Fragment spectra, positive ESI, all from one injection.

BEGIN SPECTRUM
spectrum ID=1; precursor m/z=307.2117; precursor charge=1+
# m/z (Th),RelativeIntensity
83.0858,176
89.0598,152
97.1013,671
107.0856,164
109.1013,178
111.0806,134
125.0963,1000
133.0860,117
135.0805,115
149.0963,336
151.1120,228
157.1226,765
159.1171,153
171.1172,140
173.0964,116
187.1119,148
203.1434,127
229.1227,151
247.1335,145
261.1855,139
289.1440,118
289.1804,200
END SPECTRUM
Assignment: Peaks explained: 157.1226 C9H17O2+, 149.0963 C10H13O+, 125.0963 C8H13O+, 97.1013 C7H13+. Likely formula C15H30O6 ([M+H]+, ion C15H31O6+). Estimated probability 0.98. Eluted at 7.4 min.

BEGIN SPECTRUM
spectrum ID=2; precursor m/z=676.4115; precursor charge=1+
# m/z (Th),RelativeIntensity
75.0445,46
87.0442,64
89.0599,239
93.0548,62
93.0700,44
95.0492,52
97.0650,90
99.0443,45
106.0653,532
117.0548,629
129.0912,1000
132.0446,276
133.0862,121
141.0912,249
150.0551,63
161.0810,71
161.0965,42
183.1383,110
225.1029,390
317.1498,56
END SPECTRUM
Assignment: Fragment formulas: 183.1383 C11H19O2+, 141.0912 C8H13O2+, 133.0862 C6H13O3+, 129.0912 C7H13O2+, 117.0548 C5H9O3+, 89.0599 C4H9O2+. Composition C30H62NO15+; not identified further. Likely class: Carboxylic acids and derivatives. Estimated probability 0.99. Eluted at 7.6 min.

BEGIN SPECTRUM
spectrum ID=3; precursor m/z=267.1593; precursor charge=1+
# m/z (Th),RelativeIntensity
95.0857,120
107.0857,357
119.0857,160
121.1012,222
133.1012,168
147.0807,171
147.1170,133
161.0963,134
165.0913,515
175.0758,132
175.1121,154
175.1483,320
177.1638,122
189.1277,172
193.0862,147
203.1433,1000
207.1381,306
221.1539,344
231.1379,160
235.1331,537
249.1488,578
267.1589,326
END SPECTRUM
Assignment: Assigned ions: 249.1488 C15H21O3+, 203.1433 C14H19O+, 165.0913 C10H13O2+. Level 3: related to the [M+H]+ ion of Terrecyclic Acid, C=C1C(=O)CC2C3CCC(C(=O)O)C12CC3(C)C, with +H2O (+18.0106 Da). Ion formula C15H23O4+. The link is tentative. Eluted at 8.9 min.

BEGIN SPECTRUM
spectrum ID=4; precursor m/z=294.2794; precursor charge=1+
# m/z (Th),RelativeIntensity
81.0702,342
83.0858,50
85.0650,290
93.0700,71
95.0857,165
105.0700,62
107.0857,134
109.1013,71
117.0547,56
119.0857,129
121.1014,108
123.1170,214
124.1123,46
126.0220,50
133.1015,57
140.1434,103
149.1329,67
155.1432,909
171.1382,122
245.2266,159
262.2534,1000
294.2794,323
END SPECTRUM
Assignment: Likely formula C19H35NO ([M+H]+, ion C19H36NO+). Estimated probability 0.92. Eluted at 8.4 min.

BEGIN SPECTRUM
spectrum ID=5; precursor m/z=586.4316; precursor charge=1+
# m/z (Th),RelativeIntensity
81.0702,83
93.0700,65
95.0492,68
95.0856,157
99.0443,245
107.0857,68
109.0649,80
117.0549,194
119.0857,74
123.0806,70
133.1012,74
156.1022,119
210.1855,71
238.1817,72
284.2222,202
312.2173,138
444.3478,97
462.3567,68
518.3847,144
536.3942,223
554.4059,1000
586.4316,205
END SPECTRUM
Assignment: Fragments: 554.4059 C31H56NO7+, 536.3942 C31H54NO6+, 284.2222 C16H30NO3+, 99.0443 C5H7O2+. Likely formula C32H59NO8 ([M+H]+, ion C32H60NO8+). Estimated probability 0.96. Eluted at 7.5 min.

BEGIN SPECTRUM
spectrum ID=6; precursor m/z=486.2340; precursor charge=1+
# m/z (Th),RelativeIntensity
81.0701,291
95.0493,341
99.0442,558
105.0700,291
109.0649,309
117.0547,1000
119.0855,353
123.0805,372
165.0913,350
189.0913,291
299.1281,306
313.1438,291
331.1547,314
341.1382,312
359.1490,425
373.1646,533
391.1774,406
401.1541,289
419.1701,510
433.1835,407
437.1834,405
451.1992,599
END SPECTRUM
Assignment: Fragment formulas: 419.1701 C22H27O8+, 373.1646 C21H25O6+, 359.1490 C20H23O6+, 123.0805 C8H11O+, 117.0547 C5H9O3+, 99.0442 C5H7O2+. Likely formula C23H32O10 ([M+NH4]+, ion C23H36NO10+). Estimated probability 0.96. Eluted at 7.2 min.

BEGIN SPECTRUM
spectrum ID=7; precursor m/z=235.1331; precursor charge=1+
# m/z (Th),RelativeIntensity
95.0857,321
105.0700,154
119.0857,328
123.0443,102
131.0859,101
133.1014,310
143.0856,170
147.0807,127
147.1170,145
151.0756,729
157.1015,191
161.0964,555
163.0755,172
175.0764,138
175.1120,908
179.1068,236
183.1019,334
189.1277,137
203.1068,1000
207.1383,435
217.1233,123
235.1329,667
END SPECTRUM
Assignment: Main product ions: 203.1068 C13H15O2+, 175.1120 C12H15O+, 151.0756 C9H11O2+. Level 3: related to the [M+H-2H2O]+ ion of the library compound, COC(=O)C1=CC(O)C23OC1CC2(C)CCC(C(C)C)O3, with -C2H2 (-26.0157 Da). That gives C14H19O3+. The formula is firmer than the structure. Eluted at 8.5 min.

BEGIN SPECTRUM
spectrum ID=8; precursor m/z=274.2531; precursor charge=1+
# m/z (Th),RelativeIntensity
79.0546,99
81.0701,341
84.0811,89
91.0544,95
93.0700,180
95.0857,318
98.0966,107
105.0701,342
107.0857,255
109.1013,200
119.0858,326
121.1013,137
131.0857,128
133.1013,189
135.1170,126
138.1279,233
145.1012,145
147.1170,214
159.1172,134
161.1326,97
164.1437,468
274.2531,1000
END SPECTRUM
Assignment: Fragments: 164.1437 C11H18N+, 119.0858 C9H11+, 107.0857 C8H11+, 105.0701 C8H9+, 95.0857 C7H11+, 81.0701 C6H9+. Likely formula C19H31N ([M+H]+, ion C19H32N+). Estimated probability 0.75. Eluted at 8.8 min.

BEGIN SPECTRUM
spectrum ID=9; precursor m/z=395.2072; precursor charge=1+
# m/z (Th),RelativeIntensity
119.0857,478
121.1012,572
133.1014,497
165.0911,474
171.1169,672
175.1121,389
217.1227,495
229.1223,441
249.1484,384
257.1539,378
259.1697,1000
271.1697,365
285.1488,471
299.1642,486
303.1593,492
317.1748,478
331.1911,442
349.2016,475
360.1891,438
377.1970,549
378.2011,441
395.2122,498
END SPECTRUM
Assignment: Ion formula probably C21H31O7+. Estimated probability 0.84. Eluted at 8.0 min.

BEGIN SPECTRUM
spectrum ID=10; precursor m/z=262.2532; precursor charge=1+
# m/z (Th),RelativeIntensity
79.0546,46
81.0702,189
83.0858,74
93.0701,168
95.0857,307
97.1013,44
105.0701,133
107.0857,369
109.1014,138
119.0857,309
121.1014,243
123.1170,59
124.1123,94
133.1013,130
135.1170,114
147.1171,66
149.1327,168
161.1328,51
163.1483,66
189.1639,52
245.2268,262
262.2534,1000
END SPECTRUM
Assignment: Fragment formulas: 119.0857 C9H11+, 107.0857 C8H11+, 95.0857 C7H11+. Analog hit: FA 18:2 | [M+H-H2O]+ | delta -0.9840 | +HN -O. Ion formula C18H32N+. Most simply O replaced by NH (such as acid to amide), position undetermined. The formula is firmer than the structure. Eluted at 8.9 min.

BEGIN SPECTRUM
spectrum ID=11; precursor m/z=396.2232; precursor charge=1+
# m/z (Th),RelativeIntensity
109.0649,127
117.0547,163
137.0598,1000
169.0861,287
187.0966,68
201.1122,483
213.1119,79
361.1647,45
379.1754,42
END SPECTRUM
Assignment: Likely formula C17H30O9 ([M+NH4]+, ion C17H34NO9+). Estimated probability 0.91. Eluted at 7.1 min.

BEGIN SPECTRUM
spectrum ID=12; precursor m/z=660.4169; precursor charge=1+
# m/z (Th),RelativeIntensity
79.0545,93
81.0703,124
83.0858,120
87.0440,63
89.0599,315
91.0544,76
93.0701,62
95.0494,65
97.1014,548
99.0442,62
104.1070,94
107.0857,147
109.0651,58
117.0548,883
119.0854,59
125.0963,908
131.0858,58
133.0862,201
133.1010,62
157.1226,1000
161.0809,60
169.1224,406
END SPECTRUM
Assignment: Likely formula C30H58O14 ([M+NH4]+, ion C30H62NO14+). Estimated probability 0.98. Eluted at 9.0 min.

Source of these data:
Source given for the study: Ocean Environmental Samples
Acquired on: Q Exactive
This injection: method: Q Exactive
Project: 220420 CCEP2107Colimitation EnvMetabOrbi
